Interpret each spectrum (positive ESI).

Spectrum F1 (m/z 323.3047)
81.070, 50 (C6H9+); 82.065, 64 (C5H8N+); 95.085, 72 (C7H11+); 99.092, 999 (C5H11N2+); 323.305, 859 (C20H39N2O+ (precursor))
What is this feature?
Best ion formula, uncertain: C20H39N2O+. Observed at 365 s.

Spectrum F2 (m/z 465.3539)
89.060, 64; 133.086, 42; 403.354, 999 (C25H48NaO2+ (CH2O3 lost)); 447.343, 136 (C26H48NaO4+ (H2O lost)); 465.355, 796 (C26H50NaO5+ (precursor))
What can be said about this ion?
Likely formula C26H50O5 ([M+Na]+, ion C26H50NaO5+). Observed at 366 s.

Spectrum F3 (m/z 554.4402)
81.070, 112 (C6H9+); 84.081, 58 (C5H10N+); 102.091, 277 (C5H12NO+); 115.039, 60 (C5H7O3+); 123.117, 261 (C9H15+); 283.262, 559 (C18H35O2+); 340.321, 999 (C21H42NO2+); 366.336, 42 (C23H44NO2+); 554.441, 410 (C32H60NO6+ (precursor))
Best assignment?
The ion is C32H60NO6+. Observed at 377 s.

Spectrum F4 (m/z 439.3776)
81.070, 332 (C6H9+); 83.085, 308 (C6H11+); 85.101, 321 (C6H13+); 91.054, 67 (C7H7+); 93.070, 214 (C7H9+); 95.085, 689 (C7H11+); 97.101, 245 (C7H13+); 105.070, 174 (C8H9+); 107.085, 999 (C8H11+); 109.101, 547 (C8H13+);
111.080, 72 (C7H11O+); 111.117, 83 (C8H15+); 119.085, 380 (C9H11+); 121.101, 530 (C9H13+); 123.117, 226 (C9H15+); 133.101, 282 (C10H13+); 135.080, 470 (C9H11O+); 135.117, 246 (C10H15+); 137.096, 83 (C9H13O+); 147.117, 471 (C11H15+);
149.132, 257 (C11H17+); 159.116, 81 (C12H15+); 161.132, 203 (C12H17+); 163.111, 87 (C11H15O+); 165.127, 499 (C11H17O+); 177.163, 87 (C13H21+); 193.122, 195 (C12H17O2+); 275.273, 172 (C20H35+); 307.297, 80; 329.320, 281 (C24H41+);
357.352, 218 (C26H45+ (CH6O4 lost)); 375.362, 174 (C26H47O+ (CH2O2 + H2O lost)); 385.344, 71; 403.281, 372; 403.357, 552 (C27H47O2+ (2 H2O lost)); 421.367, 90 (C27H49O3+ (H2O lost))
What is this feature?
The ion is C27H51O4+. Observed at 378 s.

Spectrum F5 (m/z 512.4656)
81.070, 46 (C6H9+); 84.081, 41 (C5H10N+); 85.065, 66 (C5H9O+); 102.091, 215 (C5H12NO+); 123.117, 66 (C9H15+); 129.091, 64 (C7H13O2+); 311.293, 492 (C20H39O2+); 328.320, 68 (C20H42NO2+); 368.352, 896 (C23H46NO2+); 512.466, 999 (C31H62NO4+ (precursor))
Best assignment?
The ion is C31H62NO4+. Class: Fatty Acyls. Observed at 382 s.

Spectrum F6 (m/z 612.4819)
81.070, 109 (C6H9+); 84.081, 58 (C5H10N+); 102.091, 268 (C5H12NO+); 123.117, 219 (C9H15+); 145.049, 57 (C6H9O4+); 311.293, 487 (C20H39O2+); 368.352, 999 (C23H46NO2+); 394.367, 41 (C25H48NO2+); 612.482, 432 (C35H66NO7+ (precursor))
Which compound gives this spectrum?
Best ion formula, uncertain: C35H66NO7+. Observed at 388 s.

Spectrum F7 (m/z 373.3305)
81.070, 315 (C6H9+); 83.086, 451 (C6H11+); 85.101, 213 (C6H13+); 95.085, 641 (C7H11+); 97.101, 690 (C7H13+); 99.080, 188 (C6H11O+); 107.085, 146 (C8H11+); 109.101, 636 (C8H13+); 111.080, 140 (C7H11O+); 111.117, 457 (C8H15+);
113.059, 283 (C6H9O2+); 119.086, 163 (C9H11+); 121.101, 137 (C9H13+); 123.117, 218 (C9H15+); 125.132, 129 (C9H17+); 127.075, 214 (C7H11O2+); 133.101, 95 (C10H13+); 135.117, 115 (C10H15+); 137.096, 105 (C9H13O+); 137.132, 157 (C10H17+);
139.111, 155 (C9H15O+); 143.106, 135 (C8H15O2+); 147.117, 105 (C11H15+); 151.112, 102 (C10H15O+); 161.132, 114 (C12H17+); 163.148, 48 (C12H19+); 171.137, 52 (C10H19O2+); 179.143, 50 (C12H19O+); 193.195, 58 (C14H25+); 247.242, 125;
249.256, 174; 277.289, 308 (C20H37+ (C2H8O4 lost)); 287.272, 435 (C21H35+ (CH10O4 lost)); 295.299, 999 (C20H39O+ (C2H6O3 lost)); 305.283, 555 (C21H37O+ (CH8O3 lost)); 323.294, 215 (C21H39O2+ (CH6O2 lost))
Annotation?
Likely formula C22H44O4 ([M+H]+, ion C22H45O4+). Observed at 394 s.

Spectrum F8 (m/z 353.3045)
81.070, 413 (C6H9+); 83.085, 480 (C6H11+); 85.101, 795 (C6H13+); 93.070, 172 (C7H9+); 95.085, 822 (C7H11+); 97.065, 108 (C6H9O+); 97.101, 461 (C7H13+); 99.080, 494 (C6H11O+); 107.085, 472 (C8H11+); 109.101, 862 (C8H13+);
111.080, 339 (C7H11O+); 111.117, 299 (C8H15+); 121.101, 702 (C9H13+); 123.080, 69 (C8H11O+); 123.117, 423 (C9H15+); 125.059, 113 (C7H9O2+); 125.096, 653 (C8H13O+); 135.117, 304 (C10H15+); 137.096, 125 (C9H13O+); 137.132, 125 (C10H17+);
139.112, 70 (C9H15O+); 143.070, 195 (C7H11O3+); 149.132, 154 (C11H17+); 153.091, 295 (C9H13O2+); 163.148, 126 (C12H19+); 165.164, 111 (C12H21+); 167.106, 174 (C10H15O2+); 171.101, 959 (C9H15O3+); 207.210, 111 (C15H27+); 261.257, 714 (C19H33+ (C3H8O3 lost));
279.267, 340 (C19H35O+ (C3H6O2 lost)); 289.288, 124 (C21H37+ (CH2O2 + H2O lost)); 299.272, 130 (C22H35+ (3 H2O lost)); 307.298, 999 (C21H39O+ (CH2O2 lost)); 317.283, 154 (C22H37O+ (2 H2O lost)); 335.294, 786 (C22H39O2+ (H2O lost))
What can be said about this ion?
The ion is C22H41O3+. Observed at 397 s.

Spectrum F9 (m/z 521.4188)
81.070, 479 (C6H9+); 83.049, 316 (C5H7O+); 83.086, 487 (C6H11+); 91.054, 137 (C7H7+); 93.070, 267 (C7H9+); 95.085, 659 (C7H11+); 97.101, 451 (C7H13+); 101.060, 999 (C5H9O2+); 105.070, 143 (C8H9+); 107.085, 209 (C8H11+);
109.101, 400 (C8H13+); 111.044, 714 (C6H7O2+); 111.117, 223 (C8H15+); 119.085, 227 (C9H11+); 121.101, 357 (C9H13+); 123.117, 224 (C9H15+); 129.054, 674 (C6H9O3+); 133.101, 254 (C10H13+); 135.117, 260 (C10H15+); 145.101, 177 (C11H13+);
147.065, 220 (C6H11O4+); 147.117, 240 (C11H15+); 149.132, 170 (C11H17+); 161.132, 220 (C12H17+); 163.148, 234 (C12H19+); 175.148, 246 (C13H19+); 177.163, 199 (C13H21+); 223.169, 193 (C14H23O2+); 245.226, 208 (C18H29+); 263.236, 167 (C18H31O+);
283.263, 199 (C18H35O2+); 343.262, 238; 391.356, 366 (C26H47O2+); 467.387, 307 (C32H51O2+ (3 H2O lost)); 485.398, 275 (C32H53O3+ (2 H2O lost)); 503.409, 383 (C32H55O4+ (H2O lost))
Identity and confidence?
Likely formula C32H56O5 ([M+H]+, ion C32H57O5+). Observed at 401 s.

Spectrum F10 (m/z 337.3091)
81.070, 460 (C6H9+); 83.086, 566 (C6H11+); 85.101, 244 (C6H13+); 93.070, 81 (C7H9+); 95.085, 864 (C7H11+); 97.101, 656 (C7H13+); 105.070, 80 (C8H9+); 107.085, 176 (C8H11+); 109.101, 999 (C8H13+); 111.080, 123 (C7H11O+);
111.117, 329 (C8H15+); 113.059, 605 (C6H9O2+); 119.085, 140 (C9H11+); 121.101, 160 (C9H13+); 123.117, 627 (C9H15+); 125.132, 133 (C9H17+); 133.101, 134 (C10H13+); 135.116, 106 (C10H15+); 137.096, 115 (C9H13O+); 137.132, 234 (C10H17+);
141.091, 70 (C8H13O2+); 147.117, 128 (C11H15+); 149.132, 81 (C11H17+); 151.111, 87 (C10H15O+); 151.148, 84 (C11H19+); 155.106, 64 (C9H15O2+); 161.132, 121 (C12H17+); 165.054, 71; 165.127, 76 (C11H17O+); 175.148, 86 (C13H19+);
261.257, 81 (C19H33+ (C3H8O2 lost)); 263.272, 155 (C19H35+ (C3H6O2 lost)); 291.304, 511 (C21H39+ (CH2O2 lost)); 301.288, 285 (C22H37+ (2 H2O lost)); 309.314, 260 (C21H41O+ (CO lost)); 319.299, 235 (C22H39O+ (H2O lost))
What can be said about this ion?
The ion is C22H41O2+. Observed at 404 s.

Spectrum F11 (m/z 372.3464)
81.070, 242 (C6H9+); 83.086, 460 (C6H11+); 85.101, 142 (C6H13+); 95.085, 479 (C7H11+); 97.101, 592 (C7H13+); 107.085, 91 (C8H11+); 109.101, 572 (C8H13+); 111.080, 91 (C7H11O+); 111.117, 653 (C8H15+); 113.059, 999 (C6H9O2+);
119.085, 106 (C9H11+); 121.101, 115 (C9H13+); 123.117, 334 (C9H15+); 125.132, 209 (C9H17+); 133.101, 87 (C10H13+); 135.117, 73 (C10H15+); 137.096, 123 (C9H13O+); 137.132, 149 (C10H17+); 139.111, 247 (C9H15O+); 141.091, 79 (C8H13O2+);
147.117, 72 (C11H15+); 149.132, 60 (C11H17+); 151.112, 70 (C10H15O+); 151.148, 59 (C11H19+); 155.106, 151 (C9H15O2+); 157.122, 235 (C9H17O2+); 161.132, 84 (C12H17+); 165.127, 74 (C11H17O+); 179.143, 62 (C12H19O+); 261.257, 78 (C19H33+);
263.273, 176 (C19H35+); 291.304, 435 (C21H39+ (CH7NO3 lost)); 301.288, 381 (C22H37+ (H9NO3 lost)); 309.314, 209 (C21H41O+ (CH5NO2 lost)); 319.299, 580 (C22H39O+ (2 H2O + NH3 lost)); 337.309, 170 (C22H41O2+ (H2O + NH3 lost))
Annotation?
Likely formula C22H42O3 ([M+NH4]+, ion C22H46NO3+). Observed at 405 s.

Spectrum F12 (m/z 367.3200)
81.070, 397 (C6H9+); 83.085, 501 (C6H11+); 85.101, 734 (C6H13+); 93.070, 152 (C7H9+); 95.085, 691 (C7H11+); 97.065, 86 (C6H9O+); 97.101, 394 (C7H13+); 99.080, 473 (C6H11O+); 99.117, 81 (C7H15+); 107.085, 485 (C8H11+);
109.101, 760 (C8H13+); 111.080, 399 (C7H11O+); 111.117, 271 (C8H15+); 113.096, 88 (C7H13O+); 121.101, 677 (C9H13+); 123.117, 303 (C9H15+); 125.096, 771 (C8H13O+); 135.116, 241 (C10H15+); 137.096, 144 (C9H13O+); 137.132, 95 (C10H17+);
139.111, 105 (C9H15O+); 143.070, 168 (C7H11O3+); 149.132, 155 (C11H17+); 153.091, 242 (C9H13O2+); 163.148, 124 (C12H19+); 167.106, 153 (C10H15O2+); 171.101, 999 (C9H15O3+); 177.163, 87 (C13H21+); 183.210, 93 (C13H27+); 275.273, 511 (C20H35+ (C3H8O3 lost));
293.283, 241 (C20H37O+ (C3H6O2 lost)); 303.304, 130 (C22H39+ (CH2O2 + H2O lost)); 321.314, 719 (C22H41O+ (CH2O2 lost)); 331.299, 124 (C23H39O+ (2 H2O lost)); 349.310, 556 (C23H41O2+ (H2O lost)); 367.321, 212 (C23H43O3+ (precursor))
Annotation?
The ion is C23H43O3+. Observed at 411 s.

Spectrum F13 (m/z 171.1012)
83.086, 308 (C6H11+ (C3H4O3 lost)); 89.071, 157; 93.070, 94 (C7H9+ (C2H6O3 lost)); 100.112, 44; 107.085, 277 (C8H11+ (CH2O2 + H2O lost)); 111.080, 427 (C7H11O+ (C2H4O2 lost)); 125.096, 999 (C8H13O+ (CH2O2 lost)); 153.091, 107 (C9H13O2+ (H2O lost)); 171.101, 177 (C9H15O3+ (precursor))
Annotation?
The ion is C9H15O3+. May be an in-source fragment of F12. Observed at 412 s.

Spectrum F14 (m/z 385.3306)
81.070, 175 (C6H9+); 83.086, 231 (C6H11+); 85.101, 345 (C6H13+); 93.070, 84 (C7H9+); 95.085, 320 (C7H11+); 97.065, 131 (C6H9O+); 97.101, 195 (C7H13+); 99.080, 204 (C6H11O+); 107.085, 308 (C8H11+); 109.101, 378 (C8H13+);
110.105, 67; 111.080, 299 (C7H11O+); 111.116, 118 (C8H15+); 113.096, 47 (C7H13O+); 121.101, 281 (C9H13+); 123.117, 143 (C9H15+); 125.096, 478 (C8H13O+); 125.133, 49 (C9H17+); 135.117, 119 (C10H15+); 137.132, 52 (C10H17+);
139.075, 98 (C8H11O2+); 143.070, 84 (C7H11O3+); 149.132, 79 (C11H17+); 153.091, 200 (C9H13O2+); 157.086, 397 (C8H13O3+); 163.148, 96 (C12H19+); 167.107, 104 (C10H15O2+); 171.101, 999 (C9H15O3+); 275.273, 312 (C20H35+); 289.288, 80 (C21H37+ (C2H8O4 lost));
293.284, 122 (C20H37O+ (C3H8O3 lost)); 303.304, 77 (C22H39+ (CH6O4 lost)); 321.314, 405 (C22H41O+ (CH2O2 + H2O lost)); 331.299, 101 (C23H39O+ (3 H2O lost)); 349.310, 424 (C23H41O2+ (2 H2O lost)); 367.320, 251 (C23H43O3+ (H2O lost))
Identity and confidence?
The ion is C23H45O4+. Observed at 413 s.

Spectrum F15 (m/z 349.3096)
81.070, 113 (C6H9+); 83.085, 106 (C6H11+); 85.101, 147 (C6H13+); 93.070, 240 (C7H9+); 95.085, 191 (C7H11+); 97.101, 97 (C7H13+); 107.085, 999 (C8H11+); 109.101, 135 (C8H13+); 111.080, 91 (C7H11O+); 111.116, 52 (C8H15+);
121.101, 500 (C9H13+); 123.116, 68 (C9H15+); 135.080, 166 (C9H11O+); 135.116, 183 (C10H15+); 139.075, 91 (C8H11O2+); 149.096, 51 (C10H13O+); 149.132, 67 (C11H17+); 153.091, 789 (C9H13O2+); 163.148, 73 (C12H19+); 167.106, 163 (C10H15O2+);
181.122, 95 (C11H17O2+); 289.288, 445 (C21H37+ (C2H4O2 lost)); 331.299, 84 (C23H39O+ (H2O lost)); 349.310, 311 (C23H41O2+ (precursor))
What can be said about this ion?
The ion is C23H41O2+. Observed at 416 s.

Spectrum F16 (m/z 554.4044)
81.070, 326 (C6H9+); 83.086, 443 (C6H11+); 85.101, 205 (C6H13+); 93.070, 98 (C7H9+); 95.085, 717 (C7H11+); 97.065, 108 (C6H9O+); 97.101, 285 (C7H13+); 104.070, 139 (C4H10NO2+); 107.085, 325 (C8H11+); 109.101, 999 (C8H13+);
111.117, 186 (C8H15+); 121.101, 560 (C9H13+); 123.080, 91 (C8H11O+); 123.117, 452 (C9H15+); 125.096, 559 (C8H13O+); 135.116, 231 (C10H15+); 137.096, 140 (C9H13O+); 137.132, 112 (C10H17+); 147.080, 107 (C10H11O+); 149.132, 216 (C11H17+);
170.081, 796 (C8H12NO3+); 182.117, 270 (C10H16NO2+); 188.029, 92; 188.055, 231 (C7H10NO5+); 208.096, 111 (C11H14NO3+); 210.112, 122 (C11H16NO3+); 226.143, 85 (C12H20NO3+); 240.159, 85 (C13H22NO3+); 249.257, 217 (C18H33+); 250.143, 542 (C14H20NO3+);
268.154, 544 (C14H22NO4+); 312.143, 216 (C15H22NO6+); 331.335, 801 (C24H43+); 349.346, 151 (C24H45O+); 474.393, 165 (C30H52NO3+ (CH4O4 lost)); 492.403, 286 (C30H54NO4+ (CH2O3 lost))
Best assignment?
The ion is C31H56NO7+. Observed at 422 s.

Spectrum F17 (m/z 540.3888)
81.070, 330 (C6H9+); 83.085, 447 (C6H11+); 85.101, 166 (C6H13+); 93.070, 114 (C7H9+); 95.085, 860 (C7H11+); 97.101, 302 (C7H13+); 104.070, 141 (C4H10NO2+); 107.085, 351 (C8H11+); 109.101, 999 (C8H13+); 111.080, 99 (C7H11O+);
111.117, 176 (C8H15+); 121.101, 510 (C9H13+); 123.117, 516 (C9H15+); 125.096, 868 (C8H13O+); 133.065, 493 (C9H9O+); 135.117, 251 (C10H15+); 137.132, 95 (C10H17+); 149.132, 227 (C11H17+); 156.065, 122 (C7H10NO3+); 170.081, 646 (C8H12NO3+);
182.117, 131 (C10H16NO2+); 188.030, 103; 188.055, 327 (C7H10NO5+); 210.113, 106 (C11H16NO3+); 235.242, 339 (C17H31+); 236.128, 109 (C13H18NO3+); 250.143, 256 (C14H20NO3+); 254.139, 96 (C13H20NO4+); 268.154, 304 (C14H22NO4+); 270.133, 230 (C13H20NO5+);
312.143, 344 (C15H22NO6+); 317.320, 715 (C23H41+); 335.330, 135 (C23H43O+); 460.378, 214 (C29H50NO3+ (CH4O4 lost)); 478.389, 315 (C29H52NO4+ (CH2O3 lost)); 522.377, 173 (C30H52NO6+ (H2O lost))
Which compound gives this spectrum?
Best ion formula, uncertain: C30H54NO7+. Observed at 423 s.

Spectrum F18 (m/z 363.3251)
81.070, 246 (C6H9+); 83.086, 208 (C6H11+); 85.101, 173 (C6H13+); 93.070, 163 (C7H9+); 95.085, 412 (C7H11+); 97.101, 233 (C7H13+); 99.080, 150 (C6H11O+); 105.070, 50 (C8H9+); 107.085, 615 (C8H11+); 109.101, 433 (C8H13+);
111.080, 111 (C7H11O+); 111.117, 124 (C8H15+); 113.096, 113 (C7H13O+); 119.085, 44 (C9H11+); 121.101, 999 (C9H13+); 123.117, 203 (C9H15+); 125.096, 44 (C8H13O+); 133.101, 47 (C10H13+); 135.080, 61 (C9H11O+); 135.117, 332 (C10H15+);
137.132, 72 (C10H17+); 149.096, 72 (C10H13O+); 149.132, 127 (C11H17+); 151.148, 41 (C11H19+); 153.091, 300 (C9H13O2+); 163.148, 91 (C12H19+); 167.106, 268 (C10H15O2+); 177.163, 103 (C13H21+); 181.122, 68 (C11H17O2+); 289.288, 464 (C21H37+ (C3H6O2 lost));
303.303, 154 (C22H39+ (C2H4O2 lost)); 307.298, 45 (C21H39O+ (C3H4O lost)); 317.319, 57 (C23H41+ (CH2O2 lost)); 327.304, 55 (C24H39+ (2 H2O lost)); 345.315, 140 (C24H41O+ (H2O lost)); 363.325, 416 (C24H43O2+ (precursor))
Annotation?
The ion is C24H43O2+. Observed at 425 s.

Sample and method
Species: Homo sapiens
Mass spectrometer: Q Exactive
Method: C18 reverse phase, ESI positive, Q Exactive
Material: tooth powder
Extract: methanol-water (1:1)
Clinical group: no disease reported
Data set: phase2 1000 teeth
